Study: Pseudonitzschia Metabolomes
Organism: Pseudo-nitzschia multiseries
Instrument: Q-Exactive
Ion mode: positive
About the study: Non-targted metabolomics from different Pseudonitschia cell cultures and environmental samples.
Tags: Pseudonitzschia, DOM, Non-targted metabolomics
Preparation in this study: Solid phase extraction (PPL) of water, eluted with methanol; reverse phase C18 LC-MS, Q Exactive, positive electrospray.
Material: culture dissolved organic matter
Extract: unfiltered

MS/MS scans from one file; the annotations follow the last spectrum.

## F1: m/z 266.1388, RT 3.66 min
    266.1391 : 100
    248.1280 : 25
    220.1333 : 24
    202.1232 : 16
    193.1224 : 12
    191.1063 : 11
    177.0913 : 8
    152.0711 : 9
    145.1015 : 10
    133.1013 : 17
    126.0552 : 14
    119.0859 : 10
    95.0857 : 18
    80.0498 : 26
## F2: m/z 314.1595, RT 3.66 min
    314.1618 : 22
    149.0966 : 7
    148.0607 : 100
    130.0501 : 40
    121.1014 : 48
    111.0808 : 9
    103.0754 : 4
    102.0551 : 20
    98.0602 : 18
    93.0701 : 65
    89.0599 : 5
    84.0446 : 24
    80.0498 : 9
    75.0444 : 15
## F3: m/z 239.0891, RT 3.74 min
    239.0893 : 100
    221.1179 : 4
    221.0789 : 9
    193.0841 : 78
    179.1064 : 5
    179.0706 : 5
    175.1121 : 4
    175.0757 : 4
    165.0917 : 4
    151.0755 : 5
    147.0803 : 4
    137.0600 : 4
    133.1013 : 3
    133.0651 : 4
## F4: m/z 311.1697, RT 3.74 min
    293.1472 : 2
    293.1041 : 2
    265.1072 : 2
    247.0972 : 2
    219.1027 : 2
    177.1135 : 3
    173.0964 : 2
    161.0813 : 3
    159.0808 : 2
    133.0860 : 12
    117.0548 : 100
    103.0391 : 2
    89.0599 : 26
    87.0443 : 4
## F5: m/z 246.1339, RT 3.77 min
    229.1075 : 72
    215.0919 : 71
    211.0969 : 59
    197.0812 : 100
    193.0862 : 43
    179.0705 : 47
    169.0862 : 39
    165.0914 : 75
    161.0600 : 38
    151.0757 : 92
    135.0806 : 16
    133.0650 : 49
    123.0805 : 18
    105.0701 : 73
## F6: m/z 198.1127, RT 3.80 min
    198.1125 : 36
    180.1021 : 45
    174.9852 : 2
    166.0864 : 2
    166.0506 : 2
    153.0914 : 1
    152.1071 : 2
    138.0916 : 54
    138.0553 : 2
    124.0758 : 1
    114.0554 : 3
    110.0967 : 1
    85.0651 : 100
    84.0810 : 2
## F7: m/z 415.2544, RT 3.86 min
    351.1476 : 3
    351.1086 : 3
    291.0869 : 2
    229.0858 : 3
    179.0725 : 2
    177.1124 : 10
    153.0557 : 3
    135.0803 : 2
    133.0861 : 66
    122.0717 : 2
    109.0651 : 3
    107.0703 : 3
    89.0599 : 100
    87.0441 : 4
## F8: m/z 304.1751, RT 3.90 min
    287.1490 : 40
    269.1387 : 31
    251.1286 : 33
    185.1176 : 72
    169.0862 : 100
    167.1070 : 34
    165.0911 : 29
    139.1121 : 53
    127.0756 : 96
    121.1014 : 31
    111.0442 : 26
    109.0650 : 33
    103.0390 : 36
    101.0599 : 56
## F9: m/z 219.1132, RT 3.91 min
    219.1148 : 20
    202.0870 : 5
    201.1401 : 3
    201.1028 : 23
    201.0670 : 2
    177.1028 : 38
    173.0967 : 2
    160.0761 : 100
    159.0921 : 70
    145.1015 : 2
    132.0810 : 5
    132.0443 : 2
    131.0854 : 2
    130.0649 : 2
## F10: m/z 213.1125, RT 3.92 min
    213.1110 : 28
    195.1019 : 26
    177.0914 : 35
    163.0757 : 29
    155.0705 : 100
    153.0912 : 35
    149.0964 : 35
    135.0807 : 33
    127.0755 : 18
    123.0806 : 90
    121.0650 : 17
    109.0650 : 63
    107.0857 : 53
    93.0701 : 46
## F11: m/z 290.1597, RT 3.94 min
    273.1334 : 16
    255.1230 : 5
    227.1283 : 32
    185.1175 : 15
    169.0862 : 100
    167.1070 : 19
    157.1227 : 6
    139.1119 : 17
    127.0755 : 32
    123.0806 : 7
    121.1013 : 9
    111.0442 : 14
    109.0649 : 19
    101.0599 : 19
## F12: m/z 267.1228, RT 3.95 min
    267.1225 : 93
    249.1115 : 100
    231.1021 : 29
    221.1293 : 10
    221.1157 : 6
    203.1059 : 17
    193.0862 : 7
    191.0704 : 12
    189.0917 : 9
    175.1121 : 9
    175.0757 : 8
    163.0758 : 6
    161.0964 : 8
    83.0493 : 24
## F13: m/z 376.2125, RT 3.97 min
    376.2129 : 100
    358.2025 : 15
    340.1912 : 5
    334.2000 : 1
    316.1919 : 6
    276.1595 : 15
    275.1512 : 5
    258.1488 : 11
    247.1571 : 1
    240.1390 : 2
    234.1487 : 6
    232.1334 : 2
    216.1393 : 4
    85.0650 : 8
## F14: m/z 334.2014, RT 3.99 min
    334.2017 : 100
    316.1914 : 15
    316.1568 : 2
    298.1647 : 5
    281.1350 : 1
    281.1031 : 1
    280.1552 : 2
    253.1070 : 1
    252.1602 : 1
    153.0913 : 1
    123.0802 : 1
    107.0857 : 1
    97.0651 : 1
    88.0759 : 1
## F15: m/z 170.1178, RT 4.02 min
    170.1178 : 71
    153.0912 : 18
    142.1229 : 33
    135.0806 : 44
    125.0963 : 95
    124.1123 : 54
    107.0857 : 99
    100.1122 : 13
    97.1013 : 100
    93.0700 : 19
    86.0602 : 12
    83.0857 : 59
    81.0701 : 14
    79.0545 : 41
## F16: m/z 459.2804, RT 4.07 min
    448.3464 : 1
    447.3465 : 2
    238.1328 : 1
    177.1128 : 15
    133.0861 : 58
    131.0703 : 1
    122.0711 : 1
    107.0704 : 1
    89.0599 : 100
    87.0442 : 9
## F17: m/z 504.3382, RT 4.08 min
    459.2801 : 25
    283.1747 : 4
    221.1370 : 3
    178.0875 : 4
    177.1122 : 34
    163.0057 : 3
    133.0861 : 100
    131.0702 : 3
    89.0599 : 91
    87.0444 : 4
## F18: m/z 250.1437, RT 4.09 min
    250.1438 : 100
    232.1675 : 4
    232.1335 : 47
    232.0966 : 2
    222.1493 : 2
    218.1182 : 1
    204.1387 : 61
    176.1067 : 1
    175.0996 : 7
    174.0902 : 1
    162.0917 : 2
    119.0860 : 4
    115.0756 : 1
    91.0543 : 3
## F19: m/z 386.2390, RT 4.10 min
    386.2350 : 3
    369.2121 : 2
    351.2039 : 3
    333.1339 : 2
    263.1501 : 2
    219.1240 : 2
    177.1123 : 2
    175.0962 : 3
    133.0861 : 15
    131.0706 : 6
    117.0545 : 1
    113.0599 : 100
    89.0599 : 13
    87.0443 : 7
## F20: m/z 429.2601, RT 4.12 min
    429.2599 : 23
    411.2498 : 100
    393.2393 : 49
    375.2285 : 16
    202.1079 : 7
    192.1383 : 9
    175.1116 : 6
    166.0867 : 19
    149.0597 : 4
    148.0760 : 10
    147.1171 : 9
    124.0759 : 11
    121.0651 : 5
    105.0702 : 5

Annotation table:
F1 (266.1388): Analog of 3-Pyrrolidineacetic acid, 2-carboxy-4-[(1Z,3E,5R)-5-carboxy-1-methyl-1,3-hexadien-1-yl]-, (2S,3S,4S)- (CC(=CC=CC(C)C(=O)O)C1CNC(C(=O)O)C1CC(=O)O); mass difference -46.0055, -CH2O2. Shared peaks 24, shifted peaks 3. Formula C14H19NO4, [M+H]+. The link is tentative.
Fragment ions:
  m/z 266.1391 precursor
  m/z 248.1280 C14H18NO3+ (H2O lost)
  m/z 220.1333 C13H18NO2+ (CH2O2 lost)
  m/z 202.1232 C13H16NO+ (CH2O2 + H2O lost)
  m/z 193.1224 C12H17O2+ (C2H3NO2 lost)
  m/z 191.1063 C12H15O2+ (C2H5NO2 lost)
  m/z 177.0913 C11H13O2+ (C3H7NO2 lost)
  m/z 152.0711 C8H10NO2+ (C6H10O2 lost)
  m/z 145.1015 C11H13+ (C3H7NO4 lost)
  m/z 133.1013 C10H13+ (C4H7NO4 lost)
  m/z 126.0552 C6H8NO2+ (C8H12O2 lost)
  m/z 119.0859 C9H11+ (C5H9NO4 lost)
  m/z 95.0857 C7H11+ (C7H9NO4 lost)
  m/z 80.0498 C5H6N+ (C9H14O4 lost)
F2 (314.1595): Level 2: C15H23NO6 | [M+H]+ | CC(=CCNC(CCC(=O)O)C(=O)O)CCC=C(C)C(=O)O.
Fragment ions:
  m/z 314.1618 precursor
  m/z 149.0966 C10H13O+ (C5H11NO5 lost)
  m/z 148.0607 C5H10NO4+ (C10H14O2 lost)
  m/z 130.0501 C5H8NO3+ (C10H16O3 lost)
  m/z 121.1014 C9H13+ (C6H11NO6 lost)
  m/z 111.0808 C7H11O+
  m/z 102.0551 C4H8NO2+
  m/z 93.0701 C7H9+
  m/z 84.0446 C4H6NO+
  m/z 75.0444 C3H7O2+
F3 (239.0891): Likely formula C10H16O5 ([M+Na]+, ion C10H16NaO5+). (p = 0.91).
Fragment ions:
  m/z 239.0893 precursor
  m/z 221.0789 C10H14NaO4+ (H2O lost)
  m/z 193.0841 C9H14NaO3+ (CH2O2 lost)
  m/z 179.0706 C10H11O3+ (H5NaO2 lost)
  m/z 165.0917 C10H13O2+ (H3NaO3 lost)
  m/z 151.0755 C9H11O2+ (CH5NaO3 lost)
  m/z 147.0803 C10H11O+ (H5NaO4 lost)
  m/z 137.0600 C8H9O2+ (C2H7NaO3 lost)
  m/z 133.0651 C9H9O+ (CH7NaO4 lost)
F4 (311.1697): Ion formula C13H27O8+; adduct and structure open. Likely class: Carboxylic acids and derivatives.
Fragment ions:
  m/z 133.0860 C6H13O3+ (C7H14O5 lost)
  m/z 117.0548 C5H9O3+ (C8H18O5 lost)
  m/z 89.0599 C4H9O2+
F5 (246.1339): Ion formula C11H20NO5+; adduct and structure open.
Fragment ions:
  m/z 229.1075 C11H17O5+ (NH3 lost)
  m/z 215.0919 C10H15O5+ (CH5N lost)
  m/z 211.0969 C11H15O4+ (H2O + NH3 lost)
  m/z 197.0812 C10H13O4+ (CH7NO lost)
  m/z 193.0862 C11H13O3+ (2 H2O + NH3 lost)
  m/z 179.0705 C10H11O3+ (CH9NO2 lost)
  m/z 169.0862 C9H13O3+ (C2H7NO2 lost)
  m/z 165.0914 C10H13O2+ (CH7NO3 lost)
  m/z 161.0600 C10H9O2+ (CH11NO3 lost)
  m/z 151.0757 C9H11O2+ (C2H9NO3 lost)
  m/z 135.0806 C9H11O+ (C2H9NO4 lost)
  m/z 133.0650 C9H9O+ (C2H11NO4 lost)
  m/z 123.0805 C8H11O+ (C3H9NO4 lost)
  m/z 105.0701 C8H9+ (C3H11NO5 lost)
F6 (198.1127): Ion formula C10H16NO3+; adduct and structure open. (p = 1.00).
Fragment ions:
  m/z 198.1125 precursor
  m/z 180.1021 C10H14NO2+ (H2O lost)
  m/z 138.0916 C8H12NO+ (C2H4O2 lost)
  m/z 85.0651 C5H9O+ (C5H7NO2 lost)
F7 (415.2544): [M+H]+ of C18H38O10: Nonaethylene glycol, OCCOCCOCCOCCOCCOCCOCCOCCOCCO. Likely class: Organooxygen compounds.
Ranked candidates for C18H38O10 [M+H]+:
  Nonaethylene glycol, OCCOCCOCCOCCOCCOCCOCCOCCOCCO: 0.90
  something else: 0.10
Fragment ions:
  m/z 177.1124 C8H17O4+
  m/z 133.0861 C6H13O3+
  m/z 89.0599 C4H9O2+
  m/z 87.0441 C4H7O2+
F8 (304.1751): Likely formula C14H22O6 ([M+NH4]+, ion C14H26NO6+).
Fragment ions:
  m/z 287.1490 C14H23O6+ (NH3 lost)
  m/z 269.1387 C14H21O5+ (H2O + NH3 lost)
  m/z 251.1286 C14H19O4+ (2 H2O + NH3 lost)
  m/z 185.1176 C10H17O3+ (C4H9NO3 lost)
  m/z 169.0862 C9H13O3+ (C5H13NO3 lost)
  m/z 167.1070 C10H15O2+ (C4H11NO4 lost)
  m/z 165.0911 C10H13O2+ (C4H13NO4 lost)
  m/z 139.1121 C9H15O+ (C5H11NO5 lost)
  m/z 127.0756 C7H11O2+ (C7H15NO4 lost)
  m/z 121.1014 C9H13+ (C5H13NO6 lost)
  m/z 111.0442 C6H7O2+ (C8H19NO4 lost)
  m/z 109.0650 C7H9O+ (C7H17NO5 lost)
  m/z 103.0390 C4H7O3+
  m/z 101.0599 C5H9O2+
F9 (219.1132): Level 3: related to the [M+H]+ ion of C5:0 Serotonin, CCCCC(=O)NCCc1c[nH]c2ccc(O)cc12, with -C3H6 (-42.0470 Da). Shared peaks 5, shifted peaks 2. Ion C12H15N2O2+, neutral C12H14N2O2. Treat the relationship as a lead only.
Fragment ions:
  m/z 219.1148 precursor
  m/z 202.0870 C12H12NO2+ (NH3 lost)
  m/z 201.1028 C12H13N2O+ (H2O lost)
  m/z 177.1028 C10H13N2O+ (C2H2O lost)
  m/z 160.0761 C10H10NO+ (C2H5NO lost)
  m/z 159.0921 C10H11N2+ (C2H4O2 lost)
  m/z 132.0810 C9H10N+ (C3H5NO2 lost)
  m/z 132.0443 C8H6NO+ (C4H9NO lost)
F10 (213.1125): Ion formula C11H17O4+; adduct and structure open.
Fragment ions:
  m/z 213.1110 precursor
  m/z 195.1019 C11H15O3+ (H2O lost)
  m/z 177.0914 C11H13O2+ (2 H2O lost)
  m/z 163.0757 C10H11O2+ (CH6O2 lost)
  m/z 155.0705 C8H11O3+ (C3H6O lost)
  m/z 153.0912 C9H13O2+ (C2H4O2 lost)
  m/z 149.0964 C10H13O+ (CH2O2 + H2O lost)
  m/z 135.0807 C9H11O+ (C2H6O3 lost)
  m/z 127.0755 C7H11O2+ (C4H6O2 lost)
  m/z 123.0806 C8H11O+ (C3H6O3 lost)
  m/z 121.0650 C8H9O+ (C3H8O3 lost)
  m/z 109.0650 C7H9O+ (C4H8O3 lost)
  m/z 107.0857 C8H11+ (C3H6O4 lost)
  m/z 93.0701 C7H9+ (C4H8O4 lost)
F11 (290.1597): Likely formula C13H20O6 ([M+NH4]+, ion C13H24NO6+).
Ranked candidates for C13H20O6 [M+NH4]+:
  6,8-dioxotridecanedioic acid, O=C(O)CCCCC(=O)CC(=O)CCCCC(=O)O: 0.05
  CCC1CC(=O)OC(C)CC(=O)OC(C)CC(=O)O1: 0.03
  CC(C)(CC(=O)CC(=O)CC(C)(C)C(=O)O)C(=O)O (in silico): 0.03
  something else: 0.89
Fragment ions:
  m/z 273.1334 C13H21O6+ (NH3 lost)
  m/z 255.1230 C13H19O5+ (H2O + NH3 lost)
  m/z 227.1283 C12H19O4+ (CH5NO2 lost)
  m/z 185.1175 C10H17O3+ (C3H7NO3 lost)
  m/z 169.0862 C9H13O3+ (C4H11NO3 lost)
  m/z 167.1070 C10H15O2+ (C3H9NO4 lost)
  m/z 157.1227 C9H17O2+ (C4H7NO4 lost)
  m/z 139.1119 C9H15O+ (C4H9NO5 lost)
  m/z 127.0755 C7H11O2+ (C6H13NO4 lost)
  m/z 123.0806 C8H11O+ (C5H13NO5 lost)
  m/z 121.1013 C9H13+ (C4H11NO6 lost)
  m/z 111.0442 C6H7O2+ (C7H17NO4 lost)
  m/z 109.0649 C7H9O+ (C6H15NO5 lost)
  m/z 101.0599 C5H9O2+ (C8H15NO4 lost)
F12 (267.1228): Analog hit: 14-Hydroxy-Parthenolide | C=C1C(=O)OC2C1CCC(CO)=CCCC1(C)OC21 | [M+H]+ | delta +1.9793 | +O -CH2. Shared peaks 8, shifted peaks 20. So [M+H]+ of C14H18O5. The formula is firmer than the structure.
Fragment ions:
  m/z 267.1225 precursor
  m/z 249.1115 C14H17O4+ (H2O lost)
  m/z 231.1021 C14H15O3+ (2 H2O lost)
  m/z 191.0704 C11H11O3+ (C3H8O2 lost)
  m/z 189.0917 C12H13O2+ (C2H6O3 lost)
  m/z 175.1121 C12H15O+ (C2H4O4 lost)
  m/z 175.0757 C11H11O2+ (C3H8O3 lost)
  m/z 163.0758 C10H11O2+ (C4H8O3 lost)
  m/z 161.0964 C11H13O+ (C3H6O4 lost)
  m/z 83.0493 C5H7O+ (C9H12O4 lost)
F13 (376.2125): Ion formula C21H30NO5+; adduct and structure open.
Fragment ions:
  m/z 376.2129 precursor
  m/z 358.2025 C21H28NO4+ (H2O lost)
  m/z 340.1912 C21H26NO3+ (2 H2O lost)
  m/z 316.1919 C19H26NO3+ (C2H4O2 lost)
  m/z 276.1595 C16H22NO3+ (C5H8O2 lost)
  m/z 275.1512 C16H21NO3+•
  m/z 258.1488 C16H20NO2+ (C5H10O3 lost)
  m/z 240.1390 C16H18NO+ (C5H12O4 lost)
  m/z 234.1487 C14H20NO2+ (C7H10O3 lost)
  m/z 232.1334 C14H18NO2+ (C7H12O3 lost)
  m/z 216.1393 C14H18NO+ (C7H12O4 lost)
  m/z 85.0650 C5H9O+
F14 (334.2014): Ion formula C19H28NO4+; adduct and structure open. (p = 0.99).
Ranked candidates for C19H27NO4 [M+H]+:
  Drotebanol, COc1ccc2c(c1OC)C13CCN(C)C(C2)C1(O)CCC(O)C3: 0.25
  Methiosetin, CC(O)C1C(=O)C(=C(O)C2C(C)C=CC3CCCCC32)C(=O)N1C: 0.04
  something else: 0.71
Fragment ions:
  m/z 334.2017 precursor
  m/z 316.1914 C19H26NO3+ (H2O lost)
  m/z 280.1552 C15H22NO4+ (C4H6 lost)
  m/z 252.1602 C14H22NO3+ (C5H6O lost)
  m/z 153.0913 C9H13O2+ (C10H15NO2 lost)
  m/z 123.0802 C8H11O+
  m/z 107.0857 C8H11+
  m/z 97.0651 C6H9O+
  m/z 88.0759 C4H10NO+
F15 (170.1178): Ion formula C9H16NO2+; adduct and structure open. (p = 1.00).
Ranked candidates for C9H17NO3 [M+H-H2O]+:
  9-amino-9-oxononanoic acid, NC(=O)CCCCCCCC(=O)O: 0.10
  something else: 0.90
Fragment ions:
  m/z 170.1178 precursor
  m/z 153.0912 C9H13O2+ (NH3 lost)
  m/z 142.1229 C8H16NO+ (CO lost)
  m/z 135.0806 C9H11O+ (H2O + NH3 lost)
  m/z 125.0963 C8H13O+ (CH3NO lost)
  m/z 124.1123 C8H14N+ (CH2O2 lost)
  m/z 107.0857 C8H11+ (CH5NO2 lost)
  m/z 100.1122 C6H14N+ (C3H2O2 lost)
  m/z 97.1013 C7H13+ (C2H3NO2 lost)
  m/z 93.0700 C7H9+ (C2H7NO2 lost)
  m/z 86.0602 C4H8NO+ (C5H8O lost)
  m/z 83.0857 C6H11+ (C3H5NO2 lost)
  m/z 81.0701 C6H9+ (C3H7NO2 lost)
  m/z 79.0545 C6H7+ (C3H9NO2 lost)
F16 (459.2804): Ion formula C20H43O11+; adduct and structure open. Likely class: Organooxygen compounds.
Fragment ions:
  m/z 177.1128 C8H17O4+
  m/z 133.0861 C6H13O3+
  m/z 89.0599 C4H9O2+
  m/z 87.0442 C4H7O2+
F17 (504.3382): Likely formula C22H46O11 ([M+NH4]+, ion C22H50NO11+). Likely class: Organooxygen compounds.
Ranked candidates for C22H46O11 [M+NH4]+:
  CCOCCOCCOCCOCCOCCOCCOCCOCCOCCOCCO: 0.56
  OCCOCCOCCOCCOCCCCOCCOCCOCCOCCOCCO: 0.03
  something else: 0.41
Fragment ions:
  m/z 459.2801 C20H43O11+ (C2H7N lost)
  m/z 283.1747 C12H27O7+
  m/z 178.0875 C10H12NO2+
  m/z 177.1122 C8H17O4+
  m/z 133.0861 C6H13O3+
  m/z 89.0599 C4H9O2+
F18 (250.1437): Ion formula C14H20NO3+; adduct and structure open.
Fragment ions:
  m/z 250.1438 precursor
  m/z 232.1335 C14H18NO2+ (H2O lost)
  m/z 204.1387 C13H18NO+ (CH2O2 lost)
  m/z 175.0996 C11H13NO+•
  m/z 119.0860 C9H11+ (C5H9NO3 lost)
  m/z 91.0543 C7H7+ (C7H13NO3 lost)
F19 (386.2390): Likely formula C16H32O9 ([M+NH4]+, ion C16H36NO9+).
Fragment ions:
  m/z 386.2350 precursor
  m/z 133.0861 C6H13O3+
  m/z 131.0706 C6H11O3+
  m/z 113.0599 C6H9O2+
  m/z 89.0599 C4H9O2+
  m/z 87.0443 C4H7O2+
F20 (429.2601): Likely formula C21H36N2O7 ([M+H]+, ion C21H37N2O7+). (p = 0.98).
Fragment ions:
  m/z 429.2599 precursor
  m/z 411.2498 C21H35N2O6+ (H2O lost)
  m/z 393.2393 C21H33N2O5+ (2 H2O lost)
  m/z 375.2285 C21H31N2O4+ (3 H2O lost)
  m/z 202.1079 C9H16NO4+
  m/z 192.1383 C12H18NO+
  m/z 175.1116 C12H15O+
  m/z 166.0867 C9H12NO2+
  m/z 149.0597 C9H9O2+
  m/z 148.0760 C9H10NO+
  m/z 147.1171 C11H15+
  m/z 124.0759 C7H10NO+
  m/z 121.0651 C8H9O+
  m/z 105.0702 C8H9+
